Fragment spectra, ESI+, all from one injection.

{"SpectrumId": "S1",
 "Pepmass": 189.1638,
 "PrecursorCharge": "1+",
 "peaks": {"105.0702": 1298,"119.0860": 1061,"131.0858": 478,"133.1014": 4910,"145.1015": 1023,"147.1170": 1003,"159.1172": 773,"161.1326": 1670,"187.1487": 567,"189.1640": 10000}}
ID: The ion is C14H21+. RT 18.1 min.
Peaks:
  189.1640 C14H21+ precursor
  161.1326 C12H17+
  159.1172 C12H15+
  147.1170 C11H15+
  145.1015 C11H13+
  133.1014 C10H13+
  131.0858 C10H11+
  119.0860 C9H11+
  105.0702 C8H9+

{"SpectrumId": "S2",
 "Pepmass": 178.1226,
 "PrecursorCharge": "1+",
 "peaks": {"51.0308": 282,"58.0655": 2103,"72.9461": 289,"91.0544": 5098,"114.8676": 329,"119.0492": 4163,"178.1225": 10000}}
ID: The ion is C11H16NO+. RT 17.9 min.
Peaks:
  178.1225 C11H16NO+ precursor
  119.0492 C8H7O+
  91.0544 C7H7+
  58.0655 C3H8N+
Structure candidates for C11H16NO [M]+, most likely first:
  (3-formylphenyl)methyl-trimethylazanium, C[N+](C)(C)Cc1cccc(C=O)c1, p=0.34
  (2-formylphenyl)methyl-trimethylazanium, C[N+](C)(C)Cc1ccccc1C=O, p=0.27
  trimethyl(phenacyl)azanium, C[N+](C)(C)CC(=O)c1ccccc1, p=0.16
  (4-formylphenyl)methyl-trimethylazanium, C[N+](C)(C)Cc1ccc(C=O)cc1, p=0.04
  not listed, p=0.19

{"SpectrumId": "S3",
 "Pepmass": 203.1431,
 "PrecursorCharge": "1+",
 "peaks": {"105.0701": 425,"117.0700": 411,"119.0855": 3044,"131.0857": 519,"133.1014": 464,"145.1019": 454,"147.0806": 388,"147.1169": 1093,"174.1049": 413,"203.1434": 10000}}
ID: The ion is C14H19O+. RT 17.6 min.
Peaks:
  203.1434 C14H19O+ precursor
  174.1049 C12H14O+•
  147.1169 C11H15+
  147.0806 C10H11O+
  145.1019 C11H13+
  133.1014 C10H13+
  131.0857 C10H11+
  119.0855 C9H11+
  117.0700 C9H9+
  105.0701 C8H9+

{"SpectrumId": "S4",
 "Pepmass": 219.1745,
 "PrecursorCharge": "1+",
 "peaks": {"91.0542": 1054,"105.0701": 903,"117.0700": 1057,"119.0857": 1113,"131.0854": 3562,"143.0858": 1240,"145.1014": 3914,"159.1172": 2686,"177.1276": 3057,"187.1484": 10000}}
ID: The ion is C15H23O+. RT 17.9 min.
Peaks:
  187.1484 C14H19+
  177.1276 C12H17O+
  159.1172 C12H15+
  145.1014 C11H13+
  131.0854 C10H11+
  119.0857 C9H11+
  117.0700 C9H9+
  105.0701 C8H9+
  91.0542 C7H7+

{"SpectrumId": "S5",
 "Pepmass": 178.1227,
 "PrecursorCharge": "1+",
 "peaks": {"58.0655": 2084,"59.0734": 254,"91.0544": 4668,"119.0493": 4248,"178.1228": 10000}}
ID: The ion is C11H16NO+. Likely class: Benzene and substituted derivatives. RT 16.8 min.
Peaks:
  178.1228 C11H16NO+ precursor
  119.0493 C8H7O+
  91.0544 C7H7+
  58.0655 C3H8N+
Structure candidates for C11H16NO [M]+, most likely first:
  (3-formylphenyl)methyl-trimethylazanium, C[N+](C)(C)Cc1cccc(C=O)c1, p=0.34
  (2-formylphenyl)methyl-trimethylazanium, C[N+](C)(C)Cc1ccccc1C=O, p=0.27
  trimethyl(phenacyl)azanium, C[N+](C)(C)CC(=O)c1ccccc1, p=0.16
  (4-formylphenyl)methyl-trimethylazanium, C[N+](C)(C)Cc1ccc(C=O)cc1, p=0.04
  not listed, p=0.19

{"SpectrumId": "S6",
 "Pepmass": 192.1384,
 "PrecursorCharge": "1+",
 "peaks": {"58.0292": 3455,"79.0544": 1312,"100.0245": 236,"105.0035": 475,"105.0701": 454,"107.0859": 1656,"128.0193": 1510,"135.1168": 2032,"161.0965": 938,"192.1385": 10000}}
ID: C12H18NO+; most likely C12H17NO as [M+H]+. No structure assigned. Likely class: Benzene and substituted derivatives. RT 17.0 min.
Peaks:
  192.1385 C12H18NO+ precursor
  161.0965 C11H13O+
  135.1168 C10H15+
  107.0859 C8H11+
  105.0701 C8H9+
  79.0544 C6H7+
  58.0292 C2H4NO+
Structure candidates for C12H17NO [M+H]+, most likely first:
  3,4-diethyl-N-methylbenzamide, CCc1ccc(C(=O)NC)cc1CC, p=0.08
  3,5-diethyl-N-methylbenzamide, CCc1cc(CC)cc(C(=O)NC)c1, p=0.06
  not listed, p=0.86

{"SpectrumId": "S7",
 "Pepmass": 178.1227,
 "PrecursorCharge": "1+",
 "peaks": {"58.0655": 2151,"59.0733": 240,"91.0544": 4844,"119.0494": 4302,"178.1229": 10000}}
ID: The ion is C11H16NO+. Likely class: Benzene and substituted derivatives. RT 16.5 min.
Peaks:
  178.1229 C11H16NO+ precursor
  119.0494 C8H7O+
  91.0544 C7H7+
  58.0655 C3H8N+
Structure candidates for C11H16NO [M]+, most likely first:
  (3-formylphenyl)methyl-trimethylazanium, C[N+](C)(C)Cc1cccc(C=O)c1, p=0.34
  (2-formylphenyl)methyl-trimethylazanium, C[N+](C)(C)Cc1ccccc1C=O, p=0.27
  trimethyl(phenacyl)azanium, C[N+](C)(C)CC(=O)c1ccccc1, p=0.16
  (4-formylphenyl)methyl-trimethylazanium, C[N+](C)(C)Cc1ccc(C=O)cc1, p=0.04
  not listed, p=0.19

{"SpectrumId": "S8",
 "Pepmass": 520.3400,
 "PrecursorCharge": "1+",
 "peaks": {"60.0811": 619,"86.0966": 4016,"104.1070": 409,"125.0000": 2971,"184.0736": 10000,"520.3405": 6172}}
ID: Fragments are those of a lysophosphatidylcholine. Mass fits LPC 18:2, C26H50NO7P, as [M+H]+. RT 17.7 min.
Peaks:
  520.3405 C26H51NO7P+ precursor
  184.0736 C5H15NO4P+
  125.0000 C2H6O4P+
  104.1070 C5H14NO+
  86.0966 C5H12N+
  60.0811 C3H10N+

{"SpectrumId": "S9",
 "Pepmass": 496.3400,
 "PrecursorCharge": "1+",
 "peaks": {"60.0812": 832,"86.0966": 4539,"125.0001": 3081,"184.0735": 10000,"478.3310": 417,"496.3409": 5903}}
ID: Level 3: LPC 16:0 | C24H50NO7P | [M+H]+. RT 18.0 min.
Peaks:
  496.3409 C24H51NO7P+ precursor
  478.3310 C24H49NO6P+
  184.0735 C5H15NO4P+
  125.0001 C2H6O4P+
  86.0966 C5H12N+
  60.0812 C3H10N+

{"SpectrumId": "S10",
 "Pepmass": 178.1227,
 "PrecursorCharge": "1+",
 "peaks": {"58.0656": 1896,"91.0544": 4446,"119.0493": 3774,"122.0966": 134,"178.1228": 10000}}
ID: The ion is C11H16NO+. RT 16.7 min.
Peaks:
  178.1228 C11H16NO+ precursor
  119.0493 C8H7O+
  91.0544 C7H7+
  58.0656 C3H8N+
Structure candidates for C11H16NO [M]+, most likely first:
  (3-formylphenyl)methyl-trimethylazanium, C[N+](C)(C)Cc1cccc(C=O)c1, p=0.34
  (2-formylphenyl)methyl-trimethylazanium, C[N+](C)(C)Cc1ccccc1C=O, p=0.27
  trimethyl(phenacyl)azanium, C[N+](C)(C)CC(=O)c1ccccc1, p=0.16
  (4-formylphenyl)methyl-trimethylazanium, C[N+](C)(C)Cc1ccc(C=O)cc1, p=0.04
  not listed, p=0.19

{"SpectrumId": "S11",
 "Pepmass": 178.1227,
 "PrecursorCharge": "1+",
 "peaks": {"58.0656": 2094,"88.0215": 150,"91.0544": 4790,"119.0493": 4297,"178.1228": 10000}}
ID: The ion is C11H16NO+. RT 17.7 min.
Peaks:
  178.1228 C11H16NO+ precursor
  119.0493 C8H7O+
  91.0544 C7H7+
  58.0656 C3H8N+
Structure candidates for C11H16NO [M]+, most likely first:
  (3-formylphenyl)methyl-trimethylazanium, C[N+](C)(C)Cc1cccc(C=O)c1, p=0.34
  (2-formylphenyl)methyl-trimethylazanium, C[N+](C)(C)Cc1ccccc1C=O, p=0.27
  trimethyl(phenacyl)azanium, C[N+](C)(C)CC(=O)c1ccccc1, p=0.16
  (4-formylphenyl)methyl-trimethylazanium, C[N+](C)(C)Cc1ccc(C=O)cc1, p=0.04
  not listed, p=0.19

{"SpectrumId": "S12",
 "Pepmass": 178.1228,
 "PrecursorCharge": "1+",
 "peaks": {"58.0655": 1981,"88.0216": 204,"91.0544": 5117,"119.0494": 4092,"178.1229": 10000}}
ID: The ion is C11H16NO+. RT 17.3 min.
Peaks:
  178.1229 C11H16NO+ precursor
  119.0494 C8H7O+
  91.0544 C7H7+
  58.0655 C3H8N+
Structure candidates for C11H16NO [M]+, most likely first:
  (3-formylphenyl)methyl-trimethylazanium, C[N+](C)(C)Cc1cccc(C=O)c1, p=0.34
  (2-formylphenyl)methyl-trimethylazanium, C[N+](C)(C)Cc1ccccc1C=O, p=0.27
  trimethyl(phenacyl)azanium, C[N+](C)(C)CC(=O)c1ccccc1, p=0.16
  (4-formylphenyl)methyl-trimethylazanium, C[N+](C)(C)Cc1ccc(C=O)cc1, p=0.04
  not listed, p=0.19

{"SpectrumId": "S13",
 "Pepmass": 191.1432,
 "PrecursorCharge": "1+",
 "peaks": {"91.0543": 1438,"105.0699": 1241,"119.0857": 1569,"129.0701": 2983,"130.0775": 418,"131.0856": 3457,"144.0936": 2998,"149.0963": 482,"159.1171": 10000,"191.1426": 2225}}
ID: The ion is C13H19O+. RT 18.3 min.
Peaks:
  191.1426 C13H19O+ precursor
  159.1171 C12H15+
  149.0963 C10H13O+
  144.0936 C11H12+•
  131.0856 C10H11+
  129.0701 C10H9+
  119.0857 C9H11+
  105.0699 C8H9+
  91.0543 C7H7+

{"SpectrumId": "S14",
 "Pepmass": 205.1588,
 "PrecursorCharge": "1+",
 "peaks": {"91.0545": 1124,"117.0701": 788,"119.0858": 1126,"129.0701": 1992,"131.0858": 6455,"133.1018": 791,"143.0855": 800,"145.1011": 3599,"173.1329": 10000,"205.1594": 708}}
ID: The ion is C14H21O+. RT 17.5 min.
Peaks:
  205.1594 C14H21O+ precursor
  173.1329 C13H17+
  145.1011 C11H13+
  143.0855 C11H11+
  133.1018 C10H13+
  131.0858 C10H11+
  119.0858 C9H11+
  117.0701 C9H9+
  91.0545 C7H7+

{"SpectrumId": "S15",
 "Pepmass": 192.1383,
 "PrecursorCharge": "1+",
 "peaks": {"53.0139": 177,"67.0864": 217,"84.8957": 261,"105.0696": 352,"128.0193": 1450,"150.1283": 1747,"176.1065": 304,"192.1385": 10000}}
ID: C12H18NO+; most likely C12H17NO as [M+H]+. No structure assigned. RT 16.7 min.
Peaks:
  192.1385 C12H18NO+ precursor
  176.1065 C11H14NO+
  150.1283 C10H16N+
  105.0696 C8H9+

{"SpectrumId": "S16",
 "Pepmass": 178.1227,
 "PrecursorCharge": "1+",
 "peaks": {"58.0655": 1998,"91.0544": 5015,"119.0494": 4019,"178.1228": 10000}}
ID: The ion is C11H16NO+. Likely class: Benzene and substituted derivatives. RT 17.4 min.
Peaks:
  178.1228 C11H16NO+ precursor
  119.0494 C8H7O+
  91.0544 C7H7+
  58.0655 C3H8N+
Structure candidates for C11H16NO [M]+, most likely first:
  (3-formylphenyl)methyl-trimethylazanium, C[N+](C)(C)Cc1cccc(C=O)c1, p=0.34
  (2-formylphenyl)methyl-trimethylazanium, C[N+](C)(C)Cc1ccccc1C=O, p=0.27
  trimethyl(phenacyl)azanium, C[N+](C)(C)CC(=O)c1ccccc1, p=0.16
  (4-formylphenyl)methyl-trimethylazanium, C[N+](C)(C)Cc1ccc(C=O)cc1, p=0.04
  not listed, p=0.19

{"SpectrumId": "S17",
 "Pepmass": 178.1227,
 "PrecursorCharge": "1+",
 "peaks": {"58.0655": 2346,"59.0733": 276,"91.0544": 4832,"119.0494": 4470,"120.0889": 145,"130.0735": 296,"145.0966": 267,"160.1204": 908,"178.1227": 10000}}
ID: The ion is C11H16NO+. RT 17.1 min.
Peaks:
  178.1227 C11H16NO+ precursor
  119.0494 C8H7O+
  91.0544 C7H7+
  58.0655 C3H8N+
Structure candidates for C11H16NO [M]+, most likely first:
  (3-formylphenyl)methyl-trimethylazanium, C[N+](C)(C)Cc1cccc(C=O)c1, p=0.34
  (2-formylphenyl)methyl-trimethylazanium, C[N+](C)(C)Cc1ccccc1C=O, p=0.27
  trimethyl(phenacyl)azanium, C[N+](C)(C)CC(=O)c1ccccc1, p=0.16
  (4-formylphenyl)methyl-trimethylazanium, C[N+](C)(C)Cc1ccc(C=O)cc1, p=0.04
  not listed, p=0.19

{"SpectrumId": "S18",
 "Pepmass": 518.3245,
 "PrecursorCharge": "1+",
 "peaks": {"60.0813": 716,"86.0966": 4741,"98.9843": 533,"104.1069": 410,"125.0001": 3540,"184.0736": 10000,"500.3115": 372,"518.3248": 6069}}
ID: LPC 18:3, C26H48NO7P, [M+H]+; lysophosphatidylcholine by its class-specific fragments. The chain is known only by its carbons and double bonds. RT 17.3 min.
Peaks:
  518.3248 C26H49NO7P+ precursor
  184.0736 C5H15NO4P+
  125.0001 C2H6O4P+
  104.1069 C5H14NO+
  98.9843 H4O4P+
  86.0966 C5H12N+
  60.0813 C3H10N+

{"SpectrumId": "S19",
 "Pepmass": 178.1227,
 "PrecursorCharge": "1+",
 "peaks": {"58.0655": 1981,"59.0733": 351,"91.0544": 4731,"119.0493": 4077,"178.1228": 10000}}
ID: The ion is C11H16NO+. RT 17.0 min.
Peaks:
  178.1228 C11H16NO+ precursor
  119.0493 C8H7O+
  91.0544 C7H7+
  58.0655 C3H8N+
Structure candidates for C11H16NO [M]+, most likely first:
  (3-formylphenyl)methyl-trimethylazanium, C[N+](C)(C)Cc1cccc(C=O)c1, p=0.34
  (2-formylphenyl)methyl-trimethylazanium, C[N+](C)(C)Cc1ccccc1C=O, p=0.27
  trimethyl(phenacyl)azanium, C[N+](C)(C)CC(=O)c1ccccc1, p=0.16
  (4-formylphenyl)methyl-trimethylazanium, C[N+](C)(C)Cc1ccc(C=O)cc1, p=0.04
  not listed, p=0.19

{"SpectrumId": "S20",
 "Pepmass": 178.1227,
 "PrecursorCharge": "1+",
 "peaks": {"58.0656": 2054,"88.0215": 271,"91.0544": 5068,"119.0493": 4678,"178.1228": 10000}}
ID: The ion is C11H16NO+. RT 18.1 min.
Peaks:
  178.1228 C11H16NO+ precursor
  119.0493 C8H7O+
  91.0544 C7H7+
  58.0656 C3H8N+
Structure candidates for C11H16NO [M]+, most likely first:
  (3-formylphenyl)methyl-trimethylazanium, C[N+](C)(C)Cc1cccc(C=O)c1, p=0.34
  (2-formylphenyl)methyl-trimethylazanium, C[N+](C)(C)Cc1ccccc1C=O, p=0.27
  trimethyl(phenacyl)azanium, C[N+](C)(C)CC(=O)c1ccccc1, p=0.16
  (4-formylphenyl)methyl-trimethylazanium, C[N+](C)(C)Cc1ccc(C=O)cc1, p=0.04
  not listed, p=0.19

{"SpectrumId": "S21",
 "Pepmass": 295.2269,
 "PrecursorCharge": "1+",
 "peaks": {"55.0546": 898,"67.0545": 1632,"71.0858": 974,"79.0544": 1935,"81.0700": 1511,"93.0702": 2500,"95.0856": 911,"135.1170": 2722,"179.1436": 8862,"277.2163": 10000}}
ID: C18H31O3+; most likely C18H30O3 as [M+H]+. No structure assigned. RT 18.3 min.
Peaks:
  277.2163 C18H29O2+
  179.1436 C12H19O+
  135.1170 C10H15+
  95.0856 C7H11+
  93.0702 C7H9+
  81.0700 C6H9+
  79.0544 C6H7+
  71.0858 C5H11+
  67.0545 C5H7+
  55.0546 C4H7+

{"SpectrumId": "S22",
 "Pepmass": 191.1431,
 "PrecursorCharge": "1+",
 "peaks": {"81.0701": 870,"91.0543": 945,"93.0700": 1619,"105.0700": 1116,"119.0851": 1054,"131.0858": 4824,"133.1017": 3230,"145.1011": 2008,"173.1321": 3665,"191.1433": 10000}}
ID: The ion is C13H19O+. RT 17.5 min.
Peaks:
  191.1433 C13H19O+ precursor
  173.1321 C13H17+
  145.1011 C11H13+
  133.1017 C10H13+
  131.0858 C10H11+
  119.0851 C9H11+
  105.0700 C8H9+
  93.0700 C7H9+
  91.0543 C7H7+
  81.0701 C6H9+

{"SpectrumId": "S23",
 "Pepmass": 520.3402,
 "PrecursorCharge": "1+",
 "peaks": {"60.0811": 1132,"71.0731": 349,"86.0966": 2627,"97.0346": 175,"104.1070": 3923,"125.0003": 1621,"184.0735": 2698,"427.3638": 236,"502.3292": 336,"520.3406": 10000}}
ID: Fragments are those of a lysophosphatidylcholine. Mass fits LPC 18:2, C26H50NO7P, as [M+H]+. The chain is known only by its carbons and double bonds. RT 18.0 min.
Peaks:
  520.3406 C26H51NO7P+ precursor
  502.3292 C26H49NO6P+
  184.0735 C5H15NO4P+
  125.0003 C2H6O4P+
  104.1070 C5H14NO+
  86.0966 C5H12N+
  60.0811 C3H10N+

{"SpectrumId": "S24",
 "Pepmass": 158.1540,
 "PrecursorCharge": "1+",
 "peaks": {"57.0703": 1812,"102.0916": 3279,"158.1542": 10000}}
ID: C9H20NO+; most likely C9H19NO as [M+H]+. No structure assigned. RT 17.0 min.
Peaks:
  158.1542 C9H20NO+ precursor
  102.0916 C5H12NO+
  57.0703 C4H9+

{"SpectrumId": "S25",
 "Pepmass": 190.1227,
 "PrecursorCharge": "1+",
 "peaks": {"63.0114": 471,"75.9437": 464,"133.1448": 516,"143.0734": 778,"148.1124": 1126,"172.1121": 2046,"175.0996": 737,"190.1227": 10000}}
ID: The ion is C12H16NO+. RT 18.0 min.
Peaks:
  190.1227 C12H16NO+ precursor
  175.0996 C11H13NO+•
  172.1121 C12H14N+
  148.1124 C10H14N+
  143.0734 C10H9N+•
  63.0114 C4HN+•

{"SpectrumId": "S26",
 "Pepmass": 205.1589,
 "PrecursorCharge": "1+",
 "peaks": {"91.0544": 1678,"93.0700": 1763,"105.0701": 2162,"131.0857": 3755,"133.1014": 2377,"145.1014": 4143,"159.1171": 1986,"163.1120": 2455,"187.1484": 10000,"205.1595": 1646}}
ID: The ion is C14H21O+. RT 17.9 min.
Peaks:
  205.1595 C14H21O+ precursor
  187.1484 C14H19+
  163.1120 C11H15O+
  159.1171 C12H15+
  145.1014 C11H13+
  133.1014 C10H13+
  131.0857 C10H11+
  105.0701 C8H9+
  93.0700 C7H9+
  91.0544 C7H7+
Structure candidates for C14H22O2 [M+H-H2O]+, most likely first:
  1-[3-(2-hydroxy-2-methylpropyl)phenyl]-2-methylpropan-2-ol, CC(C)(O)Cc1cccc(CC(C)(C)O)c1, p=0.06
  1-[4-(2-hydroxy-2-methylpropyl)phenyl]-2-methylpropan-2-ol, CC(C)(O)Cc1ccc(CC(C)(C)O)cc1, p=0.04
  1-[4-(1-hydroxy-2-methylpropyl)phenyl]-2-methylpropan-1-ol, CC(C)C(O)c1ccc(C(O)C(C)C)cc1, p=0.03
  not listed, p=0.87

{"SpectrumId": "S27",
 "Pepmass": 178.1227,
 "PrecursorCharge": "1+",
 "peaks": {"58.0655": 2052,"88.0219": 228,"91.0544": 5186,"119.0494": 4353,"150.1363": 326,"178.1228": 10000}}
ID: The ion is C11H16NO+. RT 18.3 min.
Peaks:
  178.1228 C11H16NO+ precursor
  119.0494 C8H7O+
  91.0544 C7H7+
  58.0655 C3H8N+
Structure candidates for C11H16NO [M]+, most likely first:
  (3-formylphenyl)methyl-trimethylazanium, C[N+](C)(C)Cc1cccc(C=O)c1, p=0.34
  (2-formylphenyl)methyl-trimethylazanium, C[N+](C)(C)Cc1ccccc1C=O, p=0.27
  trimethyl(phenacyl)azanium, C[N+](C)(C)CC(=O)c1ccccc1, p=0.16
  (4-formylphenyl)methyl-trimethylazanium, C[N+](C)(C)Cc1ccc(C=O)cc1, p=0.04
  not listed, p=0.19

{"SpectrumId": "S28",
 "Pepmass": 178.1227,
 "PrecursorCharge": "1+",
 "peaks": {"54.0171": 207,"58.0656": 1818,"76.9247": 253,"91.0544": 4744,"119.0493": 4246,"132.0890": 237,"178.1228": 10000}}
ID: The ion is C11H16NO+. RT 17.5 min.
Peaks:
  178.1228 C11H16NO+ precursor
  119.0493 C8H7O+
  91.0544 C7H7+
  58.0656 C3H8N+
Structure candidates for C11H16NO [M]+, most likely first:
  (3-formylphenyl)methyl-trimethylazanium, C[N+](C)(C)Cc1cccc(C=O)c1, p=0.34
  (2-formylphenyl)methyl-trimethylazanium, C[N+](C)(C)Cc1ccccc1C=O, p=0.27
  trimethyl(phenacyl)azanium, C[N+](C)(C)CC(=O)c1ccccc1, p=0.16
  (4-formylphenyl)methyl-trimethylazanium, C[N+](C)(C)Cc1ccc(C=O)cc1, p=0.04
  not listed, p=0.19

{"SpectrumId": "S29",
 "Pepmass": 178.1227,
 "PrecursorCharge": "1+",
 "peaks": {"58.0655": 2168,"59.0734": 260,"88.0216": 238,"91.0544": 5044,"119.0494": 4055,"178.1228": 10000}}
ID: The ion is C11H16NO+. RT 17.8 min.
Peaks:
  178.1228 C11H16NO+ precursor
  119.0494 C8H7O+
  91.0544 C7H7+
  58.0655 C3H8N+
Structure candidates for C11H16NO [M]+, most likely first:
  (3-formylphenyl)methyl-trimethylazanium, C[N+](C)(C)Cc1cccc(C=O)c1, p=0.34
  (2-formylphenyl)methyl-trimethylazanium, C[N+](C)(C)Cc1ccccc1C=O, p=0.27
  trimethyl(phenacyl)azanium, C[N+](C)(C)CC(=O)c1ccccc1, p=0.16
  (4-formylphenyl)methyl-trimethylazanium, C[N+](C)(C)Cc1ccc(C=O)cc1, p=0.04
  not listed, p=0.19

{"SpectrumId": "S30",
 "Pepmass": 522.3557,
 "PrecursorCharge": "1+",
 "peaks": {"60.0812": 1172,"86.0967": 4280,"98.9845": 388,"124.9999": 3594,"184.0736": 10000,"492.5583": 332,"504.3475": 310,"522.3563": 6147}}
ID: [M+H]+ of LPC 18:1, C26H52NO7P (rule-based lipid annotation). Double-bond position and branching are not determined. RT 18.3 min.
Peaks:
  522.3563 C26H53NO7P+ precursor
  184.0736 C5H15NO4P+
  124.9999 C2H6O4P+
  86.0967 C5H12N+
  60.0812 C3H10N+

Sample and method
MS platform: Thermo Q-Exactive Focus
Sample metadata: run type: pooled QC
Data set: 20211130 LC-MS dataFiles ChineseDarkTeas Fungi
